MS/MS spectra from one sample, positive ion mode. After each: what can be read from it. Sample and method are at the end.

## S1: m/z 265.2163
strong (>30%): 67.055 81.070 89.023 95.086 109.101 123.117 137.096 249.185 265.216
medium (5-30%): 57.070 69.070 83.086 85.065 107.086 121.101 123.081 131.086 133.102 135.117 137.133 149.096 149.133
Ion formula C17H29O2+; adduct and structure open. (p = 1.00). Observed at 275 s.
Peak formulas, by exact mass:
- 265.216: C17H29O2+ (precursor)
- 249.185: C16H25O2+ (CH4 lost)
- 149.133: C11H17+
- 149.096: C10H13O+
- 137.133: C10H17+
- 137.096: C9H13O+
- 135.117: C10H15+
- 133.102: C10H13+
- 131.086: C10H11+
- 123.117: C9H15+
- 123.081: C8H11O+
- 121.101: C9H13+
- 109.101: C8H13+
- 107.086: C8H11+
- 95.086: C7H11+
- 85.065: C5H9O+
- 83.086: C6H11+
- 81.070: C6H9+
- 69.070: C5H9+
- 67.055: C5H7+
- 57.070: C4H9+

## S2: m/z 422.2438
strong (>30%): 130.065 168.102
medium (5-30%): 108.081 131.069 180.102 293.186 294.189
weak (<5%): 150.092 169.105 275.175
C25H32N3O3+; most likely C25H31N3O3 as [M+H]+. No structure assigned. (p = 0.90). Observed at 255 s.
Peak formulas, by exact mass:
- 293.186: C16H25N2O3+
- 180.102: C10H14NO2+
- 168.102: C9H14NO2+
- 130.065: C9H8N+
- 108.081: C7H10N+

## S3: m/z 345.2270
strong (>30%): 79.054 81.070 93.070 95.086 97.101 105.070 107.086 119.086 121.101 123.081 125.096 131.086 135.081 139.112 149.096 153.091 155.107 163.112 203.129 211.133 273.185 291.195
Ion formula C18H33O6+; adduct and structure open. (p = 0.99). Observed at 219 s.
Peak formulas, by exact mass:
- 291.195: C18H27O3+ (3 H2O lost)
- 273.185: C18H25O2+ (H8O4 lost)
- 211.133: C12H19O3+
- 203.129: C10H19O4+
- 163.112: C11H15O+
- 155.107: C9H15O2+
- 153.091: C9H13O2+
- 149.096: C10H13O+
- 139.112: C9H15O+
- 135.081: C9H11O+
- 131.086: C10H11+
- 125.096: C8H13O+
- 123.081: C8H11O+
- 121.101: C9H13+
- 119.086: C9H11+
- 107.086: C8H11+
- 105.070: C8H9+
- 97.101: C7H13+
- 95.086: C7H11+
- 93.070: C7H9+
- 81.070: C6H9+
- 79.054: C6H7+

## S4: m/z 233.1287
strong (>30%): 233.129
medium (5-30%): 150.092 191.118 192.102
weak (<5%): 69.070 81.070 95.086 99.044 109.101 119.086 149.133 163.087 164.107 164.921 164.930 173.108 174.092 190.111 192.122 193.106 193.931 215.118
Ion formula C13H17N2O2+; adduct and structure open. (p = 1.00). Observed at 263 s.
Peak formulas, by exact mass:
- 233.129: C13H17N2O2+ (precursor)
- 215.118: C13H15N2O+ (H2O lost)
- 192.102: C11H14NO2+ (C2H3N lost)
- 191.118: C11H15N2O+ (C2H2O lost)
- 174.092: C11H12NO+ (C2H5NO lost)
- 173.108: C11H13N2+ (C2H4O2 lost)
- 164.107: C10H14NO+ (C3H3NO lost)
- 163.087: C9H11N2O+ (C4H6O lost)
- 150.092: C9H12NO+ (C4H5NO lost)
- 149.133: C11H17+ (C2N2O2 lost)
- 119.086: C9H11+
- 109.101: C8H13+
- 99.044: C5H7O2+
- 95.086: C7H11+
- 81.070: C6H9+
- 69.070: C5H9+

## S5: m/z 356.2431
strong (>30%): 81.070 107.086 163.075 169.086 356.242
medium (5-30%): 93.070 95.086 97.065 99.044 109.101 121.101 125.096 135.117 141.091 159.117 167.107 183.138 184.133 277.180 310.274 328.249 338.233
Ion formula C19H34NO5+; adduct and structure open. (p = 0.99). Observed at 248 s.
Peak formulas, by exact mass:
- 356.242: C19H34NO5+ (precursor)
- 338.233: C19H32NO4+ (H2O lost)
- 328.249: C18H34NO4+ (CO lost)
- 277.180: C17H25O3+ (C2H9NO2 lost)
- 184.133: C10H18NO2+
- 183.138: C11H19O2+
- 169.086: C9H13O3+
- 167.107: C10H15O2+
- 163.075: C10H11O2+
- 159.117: C12H15+
- 141.091: C8H13O2+
- 135.117: C10H15+
- 125.096: C8H13O+
- 121.101: C9H13+
- 109.101: C8H13+
- 107.086: C8H11+
- 99.044: C5H7O2+
- 97.065: C6H9O+
- 95.086: C7H11+
- 93.070: C7H9+
- 81.070: C6H9+

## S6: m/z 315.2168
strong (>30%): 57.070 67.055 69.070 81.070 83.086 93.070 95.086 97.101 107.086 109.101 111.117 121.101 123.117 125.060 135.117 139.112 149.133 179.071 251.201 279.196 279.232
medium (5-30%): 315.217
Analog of Nephrosteranic acid (CCCCCCCCCCCC1OC(=O)C(C)C1C(=O)O); mass difference +15.9949, +O. (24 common, 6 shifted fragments) Formula C17H30O5, [M+H]+. The scaffold is a hypothesis. Observed at 275 s.
Peak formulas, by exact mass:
- 315.217: C17H31O5+ (precursor)
- 279.196: C17H27O3+ (2 H2O lost)
- 251.201: C16H27O2+ (CH2O2 + H2O lost)
- 149.133: C11H17+
- 139.112: C9H15O+
- 135.117: C10H15+
- 125.060: C7H9O2+
- 123.117: C9H15+
- 121.101: C9H13+
- 109.101: C8H13+
- 107.086: C8H11+
- 97.101: C7H13+
- 95.086: C7H11+
- 93.070: C7H9+
- 83.086: C6H11+
- 81.070: C6H9+
- 69.070: C5H9+
- 67.055: C5H7+
- 57.070: C4H9+

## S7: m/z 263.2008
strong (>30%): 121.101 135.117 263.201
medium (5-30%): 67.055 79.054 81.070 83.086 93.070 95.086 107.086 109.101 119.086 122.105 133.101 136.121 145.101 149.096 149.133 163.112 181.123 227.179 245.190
Ion formula C17H27O2+; adduct and structure open. (p = 1.00). Observed at 266 s.
Peak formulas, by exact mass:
- 263.201: C17H27O2+ (precursor)
- 245.190: C17H25O+ (H2O lost)
- 227.179: C17H23+ (2 H2O lost)
- 181.123: C11H17O2+ (C6H10 lost)
- 163.112: C11H15O+
- 149.133: C11H17+
- 149.096: C10H13O+
- 145.101: C11H13+
- 135.117: C10H15+
- 133.101: C10H13+
- 121.101: C9H13+
- 119.086: C9H11+
- 109.101: C8H13+
- 107.086: C8H11+
- 95.086: C7H11+
- 93.070: C7H9+
- 83.086: C6H11+
- 81.070: C6H9+
- 79.054: C6H7+
- 67.055: C5H7+

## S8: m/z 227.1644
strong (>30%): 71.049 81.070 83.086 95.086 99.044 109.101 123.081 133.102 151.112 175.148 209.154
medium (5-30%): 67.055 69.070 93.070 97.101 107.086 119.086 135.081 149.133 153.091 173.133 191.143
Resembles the [M+H]+ spectrum of Walleminone (C=C1CC(O)C(O)C(C)C(=O)CC2C1CC2(C)C, m/z 253.1798); the precursor differs by -C2H2. 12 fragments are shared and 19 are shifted. Formula C13H22O3, [M+H]+. The link is tentative. Observed at 238 s.
Peak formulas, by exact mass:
- 209.154: C13H21O2+ (H2O lost)
- 191.143: C13H19O+ (2 H2O lost)
- 153.091: C9H13O2+ (C4H10O lost)
- 151.112: C10H15O+ (C3H8O2 lost)
- 149.133: C11H17+ (C2H6O3 lost)
- 133.102: C10H13+ (C3H10O3 lost)
- 123.081: C8H11O+
- 119.086: C9H11+
- 109.101: C8H13+
- 107.086: C8H11+
- 99.044: C5H7O2+
- 97.101: C7H13+
- 95.086: C7H11+
- 93.070: C7H9+
- 83.086: C6H11+
- 81.070: C6H9+
- 71.049: C4H7O+
- 69.070: C5H9+
- 67.055: C5H7+

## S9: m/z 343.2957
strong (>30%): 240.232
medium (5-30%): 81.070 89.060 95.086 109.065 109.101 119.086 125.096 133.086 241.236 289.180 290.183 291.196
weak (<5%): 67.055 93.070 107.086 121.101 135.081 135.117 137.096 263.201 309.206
Ion formula C19H39N2O3+; adduct and structure open. (p = 1.00). Observed at 255 s.
Peak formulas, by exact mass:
- 240.232: C15H30NO+
- 137.096: C9H13O+
- 125.096: C8H13O+
- 121.101: C9H13+
- 119.086: C9H11+
- 109.101: C8H13+
- 109.065: C7H9O+
- 107.086: C8H11+
- 95.086: C7H11+
- 93.070: C7H9+
- 81.070: C6H9+
- 67.055: C5H7+

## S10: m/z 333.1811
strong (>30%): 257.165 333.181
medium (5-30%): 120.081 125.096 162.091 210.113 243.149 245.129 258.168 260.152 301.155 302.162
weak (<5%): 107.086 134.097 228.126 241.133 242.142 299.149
C18H25N2O4+; most likely C18H24N2O4 as [M+H]+. No structure assigned. (p = 0.95). Observed at 208 s.
Peak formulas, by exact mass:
- 333.181: C18H25N2O4+ (precursor)
- 302.162: C17H22N2O3+•
- 301.155: C17H21N2O3+ (CH4O lost)
- 257.165: C16H21N2O+ (C2H4O3 lost)
- 245.129: C14H17N2O2+ (C4H8O2 lost)
- 243.149: C15H19N2O+ (C3H6O3 lost)
- 210.113: C11H16NO3+
- 162.091: C10H12NO+
- 125.096: C8H13O+
- 120.081: C8H10N+
- 107.086: C8H11+

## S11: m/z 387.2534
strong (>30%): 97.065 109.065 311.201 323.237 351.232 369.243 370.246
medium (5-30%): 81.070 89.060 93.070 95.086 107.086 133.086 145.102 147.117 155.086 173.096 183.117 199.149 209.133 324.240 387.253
C24H35O4+; most likely C24H34O4 as [M+H]+. No structure assigned. Class: Steroids and steroid derivatives. (p = 0.92). Observed at 265 s.
Peak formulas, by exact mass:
- 387.253: C24H35O4+ (precursor)
- 369.243: C24H33O3+ (H2O lost)
- 351.232: C24H31O2+ (2 H2O lost)
- 323.237: C23H31O+ (CH2O2 + H2O lost)
- 311.201: C21H27O2+ (C3H8O2 lost)
- 209.133: C16H17+
- 199.149: C15H19+
- 183.117: C14H15+
- 173.096: C12H13O+
- 155.086: C12H11+
- 147.117: C11H15+
- 145.102: C11H13+
- 109.065: C7H9O+
- 107.086: C8H11+
- 97.065: C6H9O+
- 95.086: C7H11+
- 93.070: C7H9+
- 81.070: C6H9+
Chance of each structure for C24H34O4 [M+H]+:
- 3,12-Dioxochol-4-en-24-oic Acid, CC(CCC(=O)O)C1CCC2C3CCC4=CC(=O)CCC4(C)C3CC(=O)C12C: 0.39
- none of these: 0.61

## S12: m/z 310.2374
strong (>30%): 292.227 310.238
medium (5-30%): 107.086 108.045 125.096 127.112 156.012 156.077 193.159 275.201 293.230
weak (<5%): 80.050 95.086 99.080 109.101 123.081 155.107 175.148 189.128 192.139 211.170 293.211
Ion formula C18H32NO3+; adduct and structure open. (p = 0.98). Observed at 207 s.
Peak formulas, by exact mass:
- 310.238: C18H32NO3+ (precursor)
- 293.211: C18H29O3+ (NH3 lost)
- 292.227: C18H30NO2+ (H2O lost)
- 275.201: C18H27O2+ (H2O + NH3 lost)
- 211.170: C13H23O2+ (C5H9NO lost)
- 193.159: C13H21O+
- 192.139: C12H18NO+
- 175.148: C13H19+
- 155.107: C9H15O2+
- 127.112: C8H15O+
- 125.096: C8H13O+
- 123.081: C8H11O+
- 109.101: C8H13+
- 108.045: C6H6NO+
- 107.086: C8H11+
- 99.080: C6H11O+
- 95.086: C7H11+
- 80.050: C5H6N+

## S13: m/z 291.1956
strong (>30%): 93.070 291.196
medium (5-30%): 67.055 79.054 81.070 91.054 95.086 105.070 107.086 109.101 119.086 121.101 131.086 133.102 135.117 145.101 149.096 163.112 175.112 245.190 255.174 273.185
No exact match. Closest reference: FA 18:3;O ([M+H-H2O]+ 277.2162), shifted by +13.9793 (+O -H2). (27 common, 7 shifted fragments) Ion formula C18H27O3+. Probably CH2 oxidized to a carbonyl; the site is not known. The formula is firmer than the structure. Observed at 266 s.
Peak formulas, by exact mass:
- 291.196: C18H27O3+ (precursor)
- 273.185: C18H25O2+ (H2O lost)
- 255.174: C18H23O+ (2 H2O lost)
- 175.112: C12H15O+
- 163.112: C11H15O+
- 149.096: C10H13O+
- 145.101: C11H13+
- 135.117: C10H15+
- 133.102: C10H13+
- 131.086: C10H11+
- 121.101: C9H13+
- 119.086: C9H11+
- 109.101: C8H13+
- 107.086: C8H11+
- 105.070: C8H9+
- 95.086: C7H11+
- 93.070: C7H9+
- 91.054: C7H7+
- 81.070: C6H9+
- 79.054: C6H7+
- 67.055: C5H7+

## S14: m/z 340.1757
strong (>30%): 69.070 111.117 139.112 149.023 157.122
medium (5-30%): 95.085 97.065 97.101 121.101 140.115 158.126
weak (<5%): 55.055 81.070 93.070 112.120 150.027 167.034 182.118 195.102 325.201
C17H26NO6+; most likely C17H22O6 as [M+NH4]+. No structure assigned. (p = 0.99). Observed at 247 s.
Peak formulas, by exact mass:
- 157.122: C9H17O2+
- 149.023: C8H5O3+
- 139.112: C9H15O+
- 121.101: C9H13+
- 111.117: C8H15+
- 97.101: C7H13+
- 97.065: C6H9O+
- 95.085: C7H11+
- 81.070: C6H9+
- 69.070: C5H9+
Chance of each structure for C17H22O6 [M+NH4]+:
- mono(6-carboxy-2-methylheptyl) phthalate, CC(CCCC(C)C(=O)O)COC(=O)c1ccccc1C(=O)O: 0.41
- Mono-carboxy isooctyl phthalate, CC(CCCCCCC(=O)O)OC(=O)c1ccccc1C(=O)O: 0.15
- 2-(7-carboxy-4-methylheptoxy)carbonylbenzoic acid, CC(CCCOC(=O)c1ccccc1C(=O)O)CCCC(=O)O: 0.08
- 2-(5-carboxy-2-ethylhexoxy)carbonylbenzoic acid, CCC(CCC(C)C(=O)O)COC(=O)c1ccccc1C(=O)O: 0.06
- 2-(6-carboxy-2-ethylhexoxy)carbonylbenzoic acid, CCC(CCCCC(=O)O)COC(=O)c1ccccc1C(=O)O: 0.03
- none of these: 0.27

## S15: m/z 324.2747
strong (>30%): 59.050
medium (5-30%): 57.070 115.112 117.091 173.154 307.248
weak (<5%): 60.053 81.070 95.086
C16H38NO5+; most likely C16H34O5 as [M+NH4]+. No structure assigned. Class: Organooxygen compounds. (p = 0.97). Observed at 269 s.
Peak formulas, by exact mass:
- 307.248: C16H35O5+ (NH3 lost)
- 173.154: C10H21O2+
- 117.091: C6H13O2+
- 115.112: C7H15O+
- 59.050: C3H7O+
- 57.070: C4H9+
Chance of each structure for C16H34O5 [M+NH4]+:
- 3-[3-[3-(3-butoxypropoxy)propoxy]propoxy]propan-1-ol, CCCCOCCCOCCCOCCCOCCCO: 0.30
- CCCCOCC(C)OCC(C)OCC(C)OCC(C)O: 0.20
- 2-[2-[2-(2-butoxypropoxy)propoxy]propoxy]propan-1-ol, CCCCOC(C)COC(C)COC(C)COC(C)CO: 0.03
- none of these: 0.47

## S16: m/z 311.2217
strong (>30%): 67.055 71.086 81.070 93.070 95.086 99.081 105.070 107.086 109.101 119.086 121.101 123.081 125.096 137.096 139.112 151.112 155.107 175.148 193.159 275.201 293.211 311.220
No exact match. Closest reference: 8-hydroxy-8-(3-octyloxiran-2-yl)octanoic acid, CCCCCCCCC1OC1C(O)CCCCCCC(=O)O ([M+H-H2O]+ 297.2424), shifted by +13.9793 (+O -H2). (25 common, 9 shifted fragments) That gives C18H31O4+. The formula is firmer than the structure. Observed at 249 s.
Peak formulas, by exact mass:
- 311.220: C18H31O4+ (precursor)
- 293.211: C18H29O3+ (H2O lost)
- 275.201: C18H27O2+ (2 H2O lost)
- 155.107: C9H15O2+
- 151.112: C10H15O+
- 137.096: C9H13O+
- 125.096: C8H13O+
- 123.081: C8H11O+
- 121.101: C9H13+
- 119.086: C9H11+
- 109.101: C8H13+
- 107.086: C8H11+
- 105.070: C8H9+
- 99.081: C6H11O+
- 95.086: C7H11+
- 93.070: C7H9+
- 81.070: C6H9+
- 71.086: C5H11+
- 67.055: C5H7+

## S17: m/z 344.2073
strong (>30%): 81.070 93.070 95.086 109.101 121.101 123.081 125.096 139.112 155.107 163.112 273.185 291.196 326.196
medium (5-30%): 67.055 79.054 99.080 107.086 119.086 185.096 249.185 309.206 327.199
Ion formula C17H30NO6+; adduct and structure open. (p = 0.94). Observed at 217 s.
Peak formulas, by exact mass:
- 326.196: C17H28NO5+ (H2O lost)
- 249.185: C16H25O2+ (CH5NO4 lost)
- 185.096: C13H13O+
- 163.112: C11H15O+
- 155.107: C9H15O2+
- 139.112: C9H15O+
- 125.096: C8H13O+
- 123.081: C8H11O+
- 121.101: C9H13+
- 119.086: C9H11+
- 109.101: C8H13+
- 107.086: C8H11+
- 99.080: C6H11O+
- 95.086: C7H11+
- 93.070: C7H9+
- 81.070: C6H9+
- 79.054: C6H7+
- 67.055: C5H7+

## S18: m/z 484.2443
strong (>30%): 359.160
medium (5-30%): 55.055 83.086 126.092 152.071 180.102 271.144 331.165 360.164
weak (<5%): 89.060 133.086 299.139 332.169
Ion formula C26H34N3O6+; adduct and structure open. Class: Tetrapyrroles and derivatives. (p = 0.98). Observed at 215 s.
Peak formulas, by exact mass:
- 359.160: C19H23N2O5+
- 331.165: C18H23N2O4+
- 271.144: C16H19N2O2+
- 180.102: C10H14NO2+
- 152.071: C8H10NO2+
- 126.092: C7H12NO+
- 83.086: C6H11+
- 55.055: C4H7+

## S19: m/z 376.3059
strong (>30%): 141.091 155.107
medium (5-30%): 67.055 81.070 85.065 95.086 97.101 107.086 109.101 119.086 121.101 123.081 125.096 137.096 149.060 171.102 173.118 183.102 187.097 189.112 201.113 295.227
C20H42NO5+; most likely C20H38O5 as [M+NH4]+. No structure assigned. Class: Fatty Acyls. (p = 0.93). Observed at 257 s.
Peak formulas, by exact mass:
- 295.227: C18H31O3+ (C2H11NO2 lost)
- 201.113: C10H17O4+
- 189.112: C9H17O4+
- 187.097: C9H15O4+
- 183.102: C10H15O3+
- 173.118: C9H17O3+
- 171.102: C9H15O3+
- 155.107: C9H15O2+
- 149.060: C9H9O2+
- 141.091: C8H13O2+
- 137.096: C9H13O+
- 125.096: C8H13O+
- 123.081: C8H11O+
- 121.101: C9H13+
- 119.086: C9H11+
- 109.101: C8H13+
- 107.086: C8H11+
- 97.101: C7H13+
- 95.086: C7H11+
- 85.065: C5H9O+
- 81.070: C6H9+
- 67.055: C5H7+

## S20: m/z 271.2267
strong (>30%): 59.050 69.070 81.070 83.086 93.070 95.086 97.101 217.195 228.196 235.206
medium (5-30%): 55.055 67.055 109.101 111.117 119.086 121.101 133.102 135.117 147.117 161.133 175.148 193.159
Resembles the [M+H]+ spectrum of 12-Hydroxy lauric acid (O=C(O)CCCCCCCCCCCO, m/z 217.1798); the precursor differs by +C4H6. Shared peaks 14, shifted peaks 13. So [M+H]+ of C16H30O3. The link is tentative. Observed at 244 s.
Peak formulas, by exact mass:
- 235.206: C16H27O+ (2 H2O lost)
- 217.195: C16H25+ (3 H2O lost)
- 193.159: C13H21O+ (C3H10O2 lost)
- 175.148: C13H19+ (C3H12O3 lost)
- 147.117: C11H15+
- 135.117: C10H15+
- 133.102: C10H13+
- 121.101: C9H13+
- 111.117: C8H15+
- 109.101: C8H13+
- 97.101: C7H13+
- 95.086: C7H11+
- 93.070: C7H9+
- 83.086: C6H11+
- 81.070: C6H9+
- 69.070: C5H9+
- 67.055: C5H7+
- 59.050: C3H7O+
- 55.055: C4H7+

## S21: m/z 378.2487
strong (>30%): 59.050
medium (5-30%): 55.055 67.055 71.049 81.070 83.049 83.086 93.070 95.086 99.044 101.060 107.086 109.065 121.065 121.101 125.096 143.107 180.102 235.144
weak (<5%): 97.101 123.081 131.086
C18H36NO7+; most likely C18H32O7 as [M+NH4]+. No structure assigned. (p = 0.95). Observed at 207 s.
Peak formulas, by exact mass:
- 180.102: C10H14NO2+
- 143.107: C8H15O2+
- 131.086: C10H11+
- 125.096: C8H13O+
- 123.081: C8H11O+
- 121.101: C9H13+
- 121.065: C8H9O+
- 109.065: C7H9O+
- 107.086: C8H11+
- 101.060: C5H9O2+
- 99.044: C5H7O2+
- 97.101: C7H13+
- 95.086: C7H11+
- 93.070: C7H9+
- 83.086: C6H11+
- 83.049: C5H7O+
- 81.070: C6H9+
- 71.049: C4H7O+
- 67.055: C5H7+
- 59.050: C3H7O+
- 55.055: C4H7+

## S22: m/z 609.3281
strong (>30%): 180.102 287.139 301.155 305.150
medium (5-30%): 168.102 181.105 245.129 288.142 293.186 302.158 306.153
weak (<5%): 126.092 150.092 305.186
Ion formula C33H45N4O7+; adduct and structure open. Class: Tetrapyrroles and derivatives. (p = 0.97). Observed at 238 s.
Peak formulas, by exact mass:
- 305.186: C17H25N2O3+
- 305.150: C16H21N2O4+
- 301.155: C17H21N2O3+
- 293.186: C16H25N2O3+
- 287.139: C16H19N2O3+
- 245.129: C14H17N2O2+
- 180.102: C10H14NO2+
- 168.102: C9H14NO2+

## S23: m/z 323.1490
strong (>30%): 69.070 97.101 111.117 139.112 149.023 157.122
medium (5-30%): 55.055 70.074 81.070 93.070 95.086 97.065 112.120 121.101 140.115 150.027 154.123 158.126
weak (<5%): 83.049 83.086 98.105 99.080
C17H23O6+; most likely C17H22O6 as [M+H]+. No structure assigned. (p = 0.99). Observed at 246 s.
Peak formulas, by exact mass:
- 157.122: C9H17O2+
- 149.023: C8H5O3+
- 139.112: C9H15O+
- 121.101: C9H13+
- 111.117: C8H15+
- 99.080: C6H11O+
- 97.101: C7H13+
- 97.065: C6H9O+
- 95.086: C7H11+
- 93.070: C7H9+
- 83.086: C6H11+
- 81.070: C6H9+
- 69.070: C5H9+
- 55.055: C4H7+
Chance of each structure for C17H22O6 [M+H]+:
- mono(6-carboxy-2-methylheptyl) phthalate, CC(CCCC(C)C(=O)O)COC(=O)c1ccccc1C(=O)O: 0.08
- Mono-carboxy isooctyl phthalate, CC(CCCCCCC(=O)O)OC(=O)c1ccccc1C(=O)O: 0.04
- none of these: 0.88

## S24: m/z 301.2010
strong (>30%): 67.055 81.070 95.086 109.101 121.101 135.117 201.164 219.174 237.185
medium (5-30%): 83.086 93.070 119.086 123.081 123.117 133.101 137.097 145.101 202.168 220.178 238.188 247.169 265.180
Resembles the [M+H]+ spectrum of a known compound (O=C(O)CCCCCCCCCCC(=O)CCCCC(=O)O, m/z 315.2166); the precursor differs by -CH2. 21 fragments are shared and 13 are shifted. Formula C16H28O5, [M+H]+. Most simply one CH2 fewer (demethylated form or lower homolog), position undetermined. The formula is firmer than the structure. Observed at 243 s.
Peak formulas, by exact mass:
- 265.180: C16H25O3+ (2 H2O lost)
- 247.169: C16H23O2+ (3 H2O lost)
- 237.185: C15H25O2+ (CH2O2 + H2O lost)
- 219.174: C15H23O+ (CH6O4 lost)
- 201.164: C15H21+
- 145.101: C11H13+
- 137.097: C9H13O+
- 135.117: C10H15+
- 133.101: C10H13+
- 123.117: C9H15+
- 123.081: C8H11O+
- 121.101: C9H13+
- 119.086: C9H11+
- 109.101: C8H13+
- 95.086: C7H11+
- 93.070: C7H9+
- 83.086: C6H11+
- 81.070: C6H9+
- 67.055: C5H7+

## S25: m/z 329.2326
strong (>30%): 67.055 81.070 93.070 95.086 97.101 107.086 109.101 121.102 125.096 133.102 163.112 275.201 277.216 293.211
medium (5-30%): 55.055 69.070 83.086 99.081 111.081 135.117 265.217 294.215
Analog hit: FA 18:2;O | [M+H]+ | delta +31.9898 | +O2. (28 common, 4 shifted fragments) So [M+H]+ of C18H32O5. The scaffold is a hypothesis. Observed at 272 s.
Peak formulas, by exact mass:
- 293.211: C18H29O3+ (2 H2O lost)
- 275.201: C18H27O2+ (3 H2O lost)
- 135.117: C10H15+
- 133.102: C10H13+
- 125.096: C8H13O+
- 121.102: C9H13+
- 111.081: C7H11O+
- 109.101: C8H13+
- 107.086: C8H11+
- 99.081: C6H11O+
- 97.101: C7H13+
- 95.086: C7H11+
- 93.070: C7H9+
- 83.086: C6H11+
- 81.070: C6H9+
- 69.070: C5H9+
- 67.055: C5H7+
- 55.055: C4H7+

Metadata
Species: Homo sapiens
Instrument: Q Exactive
Study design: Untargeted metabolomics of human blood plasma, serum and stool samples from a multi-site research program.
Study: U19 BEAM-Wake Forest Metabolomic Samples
Tags: Serum, Plasma, Fecal
Accession: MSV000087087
